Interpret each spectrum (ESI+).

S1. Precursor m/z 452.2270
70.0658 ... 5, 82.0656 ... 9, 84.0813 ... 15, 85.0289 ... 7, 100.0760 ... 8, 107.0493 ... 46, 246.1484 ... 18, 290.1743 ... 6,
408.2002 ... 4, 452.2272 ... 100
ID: Ion formula C23H34NO8+; adduct and structure open. CE 27.5.
Annotated peaks: 70.0658 C4H8N+; 82.0656 C5H8N+; 84.0813 C5H10N+; 85.0289 C4H5O2+; 100.0760 C5H10NO+; 107.0493 C7H7O+; 246.1484 C15H20NO2+; 290.1743 C17H24NO3+; 452.2272 C23H34NO8+ (precursor)

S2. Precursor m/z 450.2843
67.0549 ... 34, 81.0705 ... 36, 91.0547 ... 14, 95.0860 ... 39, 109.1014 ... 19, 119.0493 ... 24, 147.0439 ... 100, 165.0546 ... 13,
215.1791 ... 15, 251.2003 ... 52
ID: C25H40NO6+; most likely C25H36O6 as [M+NH4]+. No structure assigned. CE 27.5.
Annotated peaks: 67.0549 C5H7+; 81.0705 C6H9+; 91.0547 C7H7+; 95.0860 C7H11+; 109.1014 C8H13+; 119.0493 C8H7O+; 147.0439 C9H7O2+; 165.0546 C9H9O3+; 215.1791 C16H23+; 251.2003 C16H27O2+

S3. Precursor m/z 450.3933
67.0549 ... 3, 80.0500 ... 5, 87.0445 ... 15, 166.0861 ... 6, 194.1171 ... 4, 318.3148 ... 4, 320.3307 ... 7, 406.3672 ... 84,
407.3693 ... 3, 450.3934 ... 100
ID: Best ion formula, uncertain: C28H52NO3+. CE 27.5.
Annotated peaks: 80.0500 C5H6N+; 87.0445 C4H7O2+; 166.0861 C9H12NO2+; 194.1171 C11H16NO2+; 318.3148 C22H40N+; 320.3307 C22H42N+; 406.3672 C26H48NO2+ (C2H4O lost); 450.3934 C28H52NO3+ (precursor)

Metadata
Study organism: Coriandrum sativum
Mass spectrometer: Q Exactive
Project: Reference metabolome of Coriandrum sativum, several tissues, redundant spectra removed
